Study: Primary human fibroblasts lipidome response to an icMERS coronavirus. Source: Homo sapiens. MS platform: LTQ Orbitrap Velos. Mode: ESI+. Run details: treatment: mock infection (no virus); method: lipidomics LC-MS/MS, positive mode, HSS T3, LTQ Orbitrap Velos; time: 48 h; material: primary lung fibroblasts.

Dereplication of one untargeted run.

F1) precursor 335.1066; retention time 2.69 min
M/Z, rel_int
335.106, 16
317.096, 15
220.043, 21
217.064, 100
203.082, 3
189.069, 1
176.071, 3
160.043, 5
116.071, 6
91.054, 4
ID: Neutral formula C16H18N2O4S ([M+H]+); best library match Penicillin G, SMILES CC1(C)SC2C(N=C(O)Cc3ccccc3)C(=O)N2C1C(=O)O. Belongs to Carboxylic acids and derivatives.
Peak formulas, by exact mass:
- m/z 335.106 precursor
- m/z 317.096 C16H17N2O3S+ (loss of H2O)
- m/z 220.043 C11H10NO2S+
- m/z 217.064 C8H13N2O3S+
- m/z 203.082 C11H11N2O2+
- m/z 176.071 C10H10NO2+
- m/z 160.043 C6H10NO2S+
- m/z 116.071 C5H10NO2+
- m/z 91.054 C7H7+ benzyl/tropylium

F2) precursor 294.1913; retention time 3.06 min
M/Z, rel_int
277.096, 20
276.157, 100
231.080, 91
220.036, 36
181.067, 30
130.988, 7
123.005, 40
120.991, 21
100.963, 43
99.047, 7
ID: Unassigned.

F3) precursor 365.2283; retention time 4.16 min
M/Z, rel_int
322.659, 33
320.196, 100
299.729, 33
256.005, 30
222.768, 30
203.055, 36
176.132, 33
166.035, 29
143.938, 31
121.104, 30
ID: No confident match or formula.

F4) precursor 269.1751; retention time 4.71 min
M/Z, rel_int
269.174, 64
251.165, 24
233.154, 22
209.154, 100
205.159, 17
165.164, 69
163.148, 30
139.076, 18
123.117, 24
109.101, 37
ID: Composition C15H25O4+; not identified further. Confidence 0.99.
Peak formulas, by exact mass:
- m/z 269.174 precursor
- m/z 251.165 C15H23O3+ (loss of H2O)
- m/z 233.154 C15H21O2+ (loss of 2 H2O)
- m/z 209.154 C13H21O2+ (loss of C2H4O2)
- m/z 205.159 C14H21O+ (loss of CH2O2 + H2O)
- m/z 165.164 C12H21+
- m/z 163.148 C12H19+
- m/z 139.076 C8H11O2+
- m/z 123.117 C9H15+
- m/z 109.101 C8H13+

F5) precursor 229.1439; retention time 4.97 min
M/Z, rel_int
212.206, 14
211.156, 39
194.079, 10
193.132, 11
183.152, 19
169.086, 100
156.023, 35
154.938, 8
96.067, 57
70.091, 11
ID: Unknown.

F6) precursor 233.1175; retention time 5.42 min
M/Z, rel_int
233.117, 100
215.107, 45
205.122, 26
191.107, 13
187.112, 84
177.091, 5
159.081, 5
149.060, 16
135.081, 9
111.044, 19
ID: C14H17O3+; most likely C14H16O3 as [M+H]+. No structure assigned. Confidence 0.70.
Peak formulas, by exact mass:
- m/z 233.117 precursor
- m/z 215.107 C14H15O2+ (loss of H2O)
- m/z 205.122 C13H17O2+ (loss of CO)
- m/z 191.107 C12H15O2+ (loss of C2H2O)
- m/z 187.112 C13H15O+ (loss of CH2O2)
- m/z 177.091 C11H13O2+ (loss of C3H4O)
- m/z 159.081 C11H11O+ (loss of C3H6O2)
- m/z 149.060 C9H9O2+ (loss of C5H8O)
- m/z 135.081 C9H11O+ (loss of C5H6O2)
- m/z 111.044 C6H7O2+

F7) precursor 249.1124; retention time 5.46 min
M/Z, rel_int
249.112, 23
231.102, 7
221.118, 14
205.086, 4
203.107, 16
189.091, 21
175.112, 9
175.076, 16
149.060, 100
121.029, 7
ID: Composition C14H17O4+; not identified further. Confidence 1.00.
Peak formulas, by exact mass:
- m/z 249.112 precursor
- m/z 231.102 C14H15O3+ (loss of H2O)
- m/z 221.118 C13H17O3+ (loss of CO)
- m/z 205.086 C12H13O3+ (loss of C2H4O)
- m/z 203.107 C13H15O2+ (loss of CH2O2)
- m/z 189.091 C12H13O2+ (loss of C2H4O2)
- m/z 175.112 C12H15O+ (loss of C2H2O3)
- m/z 175.076 C11H11O2+ (loss of C3H6O2)
- m/z 149.060 C9H9O2+
- m/z 121.029 C7H5O2+

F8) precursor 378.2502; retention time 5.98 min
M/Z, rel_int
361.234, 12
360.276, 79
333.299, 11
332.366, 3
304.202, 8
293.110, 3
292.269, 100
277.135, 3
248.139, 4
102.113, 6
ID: Unassigned.

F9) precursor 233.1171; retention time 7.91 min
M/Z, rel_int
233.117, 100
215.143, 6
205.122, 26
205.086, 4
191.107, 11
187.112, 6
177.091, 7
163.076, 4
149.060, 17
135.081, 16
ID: Composition C14H17O3+; not identified further. Confidence 0.99.
Peak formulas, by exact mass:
- m/z 233.117 precursor
- m/z 205.122 C13H17O2+ (loss of CO)
- m/z 205.086 C12H13O3+ (loss of C2H4)
- m/z 191.107 C12H15O2+ (loss of C2H2O)
- m/z 187.112 C13H15O+ (loss of CH2O2)
- m/z 177.091 C11H13O2+ (loss of C3H4O)
- m/z 163.076 C10H11O2+ (loss of C4H6O)
- m/z 149.060 C9H9O2+ (loss of C5H8O)
- m/z 135.081 C9H11O+ (loss of C5H6O2)

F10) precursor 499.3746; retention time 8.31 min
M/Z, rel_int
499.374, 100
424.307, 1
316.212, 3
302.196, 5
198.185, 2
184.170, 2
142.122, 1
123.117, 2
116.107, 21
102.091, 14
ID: C27H51N2O6+; most likely C27H50N2O6 as [M+H]+. No structure assigned. Confidence 0.96.
Peak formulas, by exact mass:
- m/z 499.374 precursor
- m/z 424.307 C24H42NO5+ (loss of C3H9NO)
- m/z 316.212 C16H30NO5+
- m/z 302.196 C15H28NO5+
- m/z 198.185 C12H24NO+
- m/z 184.170 C11H22NO+
- m/z 142.122 C8H16NO+
- m/z 123.117 C9H15+
- m/z 116.107 C6H14NO+
- m/z 102.091 C5H12NO+

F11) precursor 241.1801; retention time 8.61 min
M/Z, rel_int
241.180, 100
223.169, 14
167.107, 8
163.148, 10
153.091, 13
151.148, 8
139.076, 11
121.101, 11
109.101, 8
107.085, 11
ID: Composition C14H25O3+; not identified further. Confidence 1.00.
Peak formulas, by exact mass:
- m/z 241.180 precursor
- m/z 223.169 C14H23O2+ (loss of H2O)
- m/z 167.107 C10H15O2+ (loss of C4H10O)
- m/z 163.148 C12H19+ (loss of C2H6O3)
- m/z 153.091 C9H13O2+ (loss of C5H12O)
- m/z 151.148 C11H19+ (loss of C3H6O3)
- m/z 139.076 C8H11O2+
- m/z 121.101 C9H13+
- m/z 109.101 C8H13+
- m/z 107.085 C8H11+

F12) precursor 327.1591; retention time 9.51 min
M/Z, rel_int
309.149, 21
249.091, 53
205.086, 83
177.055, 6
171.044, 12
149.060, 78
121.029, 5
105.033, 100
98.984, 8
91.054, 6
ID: Composition C20H23O4+; not identified further. Confidence 1.00.
Peak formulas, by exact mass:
- m/z 309.149 C20H21O3+ (loss of H2O)
- m/z 249.091 C17H13O2+ (loss of C3H10O2)
- m/z 205.086 C12H13O3+
- m/z 177.055 C10H9O3+
- m/z 171.044 C11H7O2+
- m/z 149.060 C9H9O2+
- m/z 121.029 C7H5O2+
- m/z 105.033 C7H5O+
- m/z 91.054 C7H7+

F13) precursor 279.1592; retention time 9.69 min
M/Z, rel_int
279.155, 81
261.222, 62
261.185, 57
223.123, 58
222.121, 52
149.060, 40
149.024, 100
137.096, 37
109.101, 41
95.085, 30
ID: Composition C16H23O4+; not identified further. Confidence 0.99.
Peak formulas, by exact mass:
- m/z 149.060 C9H9O2+
- m/z 149.024 C8H5O3+
- m/z 137.096 C9H13O+
- m/z 109.101 C8H13+
- m/z 95.085 C7H11+

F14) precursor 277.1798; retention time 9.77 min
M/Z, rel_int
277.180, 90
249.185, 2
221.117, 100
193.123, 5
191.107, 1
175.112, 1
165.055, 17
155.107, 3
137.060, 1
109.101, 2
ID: Composition C17H25O3+; not identified further. Confidence 1.00.
Peak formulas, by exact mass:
- m/z 277.180 precursor
- m/z 221.117 C13H17O3+ (loss of C4H8)
- m/z 193.123 C12H17O2+ (loss of C5H8O)
- m/z 165.055 C9H9O3+

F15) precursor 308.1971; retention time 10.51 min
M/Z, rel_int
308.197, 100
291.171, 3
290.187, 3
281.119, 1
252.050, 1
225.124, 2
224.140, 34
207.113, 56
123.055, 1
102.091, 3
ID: C16H26N3O3+; most likely C16H25N3O3 as [M+H]+. No structure assigned. Confidence 0.98.
Peak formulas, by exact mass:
- m/z 308.197 precursor
- m/z 291.171 C16H23N2O3+ (loss of NH3)
- m/z 290.187 C16H24N3O2+ (loss of H2O)
- m/z 225.124 C11H17N2O3+ (loss of C5H9N)
- m/z 224.140 C11H18N3O2+ (loss of C5H8O)
- m/z 207.113 C11H15N2O2+
- m/z 102.091 C5H12NO+

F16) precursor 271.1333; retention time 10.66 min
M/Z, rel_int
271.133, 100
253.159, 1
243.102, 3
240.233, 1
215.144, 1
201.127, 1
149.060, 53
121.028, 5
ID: Composition C17H19O3+; not identified further. Likely class: Benzene and substituted derivatives. Confidence 0.99.
Peak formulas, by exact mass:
- m/z 271.133 precursor
- m/z 243.102 C15H15O3+ (loss of C2H4)
- m/z 149.060 C9H9O2+
- m/z 121.028 C7H5O2+

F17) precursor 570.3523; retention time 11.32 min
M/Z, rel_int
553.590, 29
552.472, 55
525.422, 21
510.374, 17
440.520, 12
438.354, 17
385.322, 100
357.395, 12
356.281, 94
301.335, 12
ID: No annotation.

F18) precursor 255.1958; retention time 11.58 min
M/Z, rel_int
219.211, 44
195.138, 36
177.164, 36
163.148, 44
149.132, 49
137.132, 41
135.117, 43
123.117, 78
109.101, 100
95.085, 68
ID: Composition C15H27O3+; not identified further. Confidence 1.00.
Peak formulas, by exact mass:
- m/z 195.138 C12H19O2+ (loss of C3H8O)
- m/z 177.164 C13H21+ (loss of C2H6O3)
- m/z 163.148 C12H19+ (loss of C3H8O3)
- m/z 149.132 C11H17+
- m/z 137.132 C10H17+
- m/z 135.117 C10H15+
- m/z 123.117 C9H15+
- m/z 109.101 C8H13+
- m/z 95.085 C7H11+

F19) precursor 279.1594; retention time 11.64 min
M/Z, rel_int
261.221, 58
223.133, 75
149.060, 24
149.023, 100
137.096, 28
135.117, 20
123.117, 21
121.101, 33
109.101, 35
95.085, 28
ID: C16H23O4+; most likely C16H22O4 as [M+H]+. No structure assigned. Likely class: Benzene and substituted derivatives. Confidence 0.96.
Candidates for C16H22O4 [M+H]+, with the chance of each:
- Dibutyl phthalate, CCCCOC(=O)c1ccccc1C(=O)OCCCC 19%
- Diisobutyl phthalate, CC(C)COC(=O)c1ccccc1C(=O)OCC(C)C 12%
- none of these 69%
Peak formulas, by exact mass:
- m/z 223.133 C13H19O3+ (loss of C3H4O)
- m/z 149.060 C9H9O2+
- m/z 149.023 C8H5O3+
- m/z 137.096 C9H13O+
- m/z 135.117 C10H15+
- m/z 123.117 C9H15+
- m/z 121.101 C9H13+
- m/z 109.101 C8H13+
- m/z 95.085 C7H11+

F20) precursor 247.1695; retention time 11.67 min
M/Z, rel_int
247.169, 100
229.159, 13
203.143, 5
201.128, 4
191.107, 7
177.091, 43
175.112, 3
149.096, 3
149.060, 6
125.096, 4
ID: Composition C16H23O2+; not identified further. Confidence 1.00.
Peak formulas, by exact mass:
- m/z 247.169 precursor
- m/z 229.159 C16H21O+ (loss of H2O)
- m/z 203.143 C14H19O+ (loss of C2H4O)
- m/z 201.128 C14H17O+ (loss of C2H6O)
- m/z 191.107 C12H15O2+ (loss of C4H8)
- m/z 177.091 C11H13O2+ (loss of C5H10)
- m/z 175.112 C12H15O+ (loss of C4H8O)
- m/z 149.096 C10H13O+ (loss of C6H10O)
- m/z 149.060 C9H9O2+ (loss of C7H14)
- m/z 125.096 C8H13O+

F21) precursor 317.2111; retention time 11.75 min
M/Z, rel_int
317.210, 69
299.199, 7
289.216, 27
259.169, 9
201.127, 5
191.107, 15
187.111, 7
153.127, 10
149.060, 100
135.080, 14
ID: Composition C20H29O3+; not identified further. Confidence 0.99.
Peak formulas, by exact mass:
- m/z 317.210 precursor
- m/z 299.199 C20H27O2+ (loss of H2O)
- m/z 289.216 C19H29O2+ (loss of CO)
- m/z 259.169 C17H23O2+ (loss of C3H6O)
- m/z 201.127 C14H17O+
- m/z 191.107 C12H15O2+
- m/z 187.111 C13H15O+
- m/z 153.127 C10H17O+
- m/z 149.060 C9H9O2+
- m/z 135.080 C9H11O+

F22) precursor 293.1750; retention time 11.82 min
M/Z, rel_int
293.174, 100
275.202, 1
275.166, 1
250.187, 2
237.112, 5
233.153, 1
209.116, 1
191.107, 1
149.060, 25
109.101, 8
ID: Composition C17H25O4+; not identified further. Confidence 0.99.
Peak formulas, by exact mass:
- m/z 293.174 precursor
- m/z 275.166 C17H23O3+ (loss of H2O)
- m/z 237.112 C13H17O4+ (loss of C4H8)
- m/z 233.153 C15H21O2+ (loss of C2H4O2)
- m/z 209.116 C12H17O3+ (loss of C5H8O)
- m/z 191.107 C12H15O2+
- m/z 149.060 C9H9O2+
- m/z 109.101 C8H13+

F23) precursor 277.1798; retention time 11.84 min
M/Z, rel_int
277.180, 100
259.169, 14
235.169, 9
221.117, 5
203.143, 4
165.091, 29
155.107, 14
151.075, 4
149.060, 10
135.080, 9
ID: Composition C17H25O3+; not identified further. Confidence 0.98.
Peak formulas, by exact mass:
- m/z 277.180 precursor
- m/z 259.169 C17H23O2+ (loss of H2O)
- m/z 235.169 C15H23O2+ (loss of C2H2O)
- m/z 221.117 C13H17O3+ (loss of C4H8)
- m/z 203.143 C14H19O+ (loss of C3H6O2)
- m/z 165.091 C10H13O2+
- m/z 155.107 C9H15O2+
- m/z 151.075 C9H11O2+
- m/z 149.060 C9H9O2+
- m/z 135.080 C9H11O+

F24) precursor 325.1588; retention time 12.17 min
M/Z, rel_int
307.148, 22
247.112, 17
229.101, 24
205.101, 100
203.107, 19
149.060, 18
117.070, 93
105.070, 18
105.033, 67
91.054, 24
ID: Composition C24H21O+; not identified further. Confidence 0.95.
Peak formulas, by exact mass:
- m/z 307.148 C24H19+ (loss of H2O)
- m/z 247.112 C18H15O+ (loss of C6H6)
- m/z 229.101 C18H13+ (loss of C6H8O)
- m/z 205.101 C16H13+
- m/z 117.070 C9H9+
- m/z 105.070 C8H9+
- m/z 105.033 C7H5O+
- m/z 91.054 C7H7+

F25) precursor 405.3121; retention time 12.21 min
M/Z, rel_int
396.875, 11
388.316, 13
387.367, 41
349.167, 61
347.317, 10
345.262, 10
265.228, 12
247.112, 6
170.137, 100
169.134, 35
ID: Not annotated.

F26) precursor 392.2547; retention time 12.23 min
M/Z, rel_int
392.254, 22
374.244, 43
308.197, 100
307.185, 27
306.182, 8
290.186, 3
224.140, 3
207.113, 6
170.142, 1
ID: C21H34N3O4+; most likely C21H33N3O4 as [M+H]+. No structure assigned. Likely class: Benzene and substituted derivatives. Confidence 0.97.
Candidates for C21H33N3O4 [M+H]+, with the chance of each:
- CC(C)(C)C(=O)Nc1cc(NC(=O)C(C)(C)C)c(O)c(NC(=O)C(C)(C)C)c1 (in silico) 4%
- CC(C)CC(=O)Nc1cc(NC(=O)CC(C)C)c(O)c(NC(=O)CC(C)C)c1 (in silico) 4%
- CCCCC(=O)Nc1cc(NC(=O)CCCC)c(O)c(NC(=O)CCCC)c1 (in silico) 3%
- none of these 89%
Peak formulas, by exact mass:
- m/z 392.254 precursor
- m/z 374.244 C21H32N3O3+ (loss of H2O)
- m/z 308.197 C16H26N3O3+ (loss of C5H8O)
- m/z 306.182 C16H24N3O3+ (loss of C5H10O)
- m/z 207.113 C11H15N2O2+

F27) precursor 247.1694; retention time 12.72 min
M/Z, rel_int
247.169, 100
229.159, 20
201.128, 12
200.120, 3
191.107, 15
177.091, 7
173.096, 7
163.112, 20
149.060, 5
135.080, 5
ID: C16H23O2+; most likely C16H22O2 as [M+H]+. No structure assigned. Confidence 0.94.
Peak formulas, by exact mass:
- m/z 247.169 precursor
- m/z 229.159 C16H21O+ (loss of H2O)
- m/z 201.128 C14H17O+ (loss of C2H6O)
- m/z 200.120 C14H16O+•
- m/z 191.107 C12H15O2+ (loss of C4H8)
- m/z 177.091 C11H13O2+ (loss of C5H10)
- m/z 173.096 C12H13O+ (loss of C4H10O)
- m/z 163.112 C11H15O+ (loss of C5H8O)
- m/z 149.060 C9H9O2+ (loss of C7H14)
- m/z 135.080 C9H11O+

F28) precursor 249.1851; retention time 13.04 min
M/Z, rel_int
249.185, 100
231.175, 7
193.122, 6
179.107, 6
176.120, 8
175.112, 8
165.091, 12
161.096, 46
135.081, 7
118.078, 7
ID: Composition C16H25O2+; not identified further. Confidence 1.00.
Peak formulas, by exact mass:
- m/z 249.185 precursor
- m/z 231.175 C16H23O+ (loss of H2O)
- m/z 193.122 C12H17O2+ (loss of C4H8)
- m/z 179.107 C11H15O2+ (loss of C5H10)
- m/z 176.120 C12H16O+•
- m/z 175.112 C12H15O+ (loss of C4H10O)
- m/z 165.091 C10H13O2+ (loss of C6H12)
- m/z 161.096 C11H13O+ (loss of C5H12O)
- m/z 135.081 C9H11O+
- m/z 118.078 C9H10+•

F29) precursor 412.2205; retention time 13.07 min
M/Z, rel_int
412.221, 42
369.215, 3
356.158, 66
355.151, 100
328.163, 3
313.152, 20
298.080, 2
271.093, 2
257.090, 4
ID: Composition C21H31N3NaO4+; not identified further. This ion alone may not settle the call. Confidence 0.91.
Peak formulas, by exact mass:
- m/z 412.221 precursor
- m/z 356.158 C17H23N3NaO4+ (loss of C4H8)
- m/z 355.151 C17H22N3NaO4+•
- m/z 313.152 C16H22N2NaO3+ (loss of C5H9NO)
- m/z 257.090 C12H14N2NaO3+

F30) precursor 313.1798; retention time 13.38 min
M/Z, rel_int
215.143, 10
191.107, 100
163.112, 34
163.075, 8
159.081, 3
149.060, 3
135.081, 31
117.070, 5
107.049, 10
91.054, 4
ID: Composition C20H25O3+; not identified further. Confidence 1.00.
Peak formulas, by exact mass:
- m/z 215.143 C15H19O+ (loss of C5H6O2)
- m/z 191.107 C12H15O2+
- m/z 163.112 C11H15O+
- m/z 163.075 C10H11O2+
- m/z 135.081 C9H11O+
- m/z 117.070 C9H9+
- m/z 107.049 C7H7O+
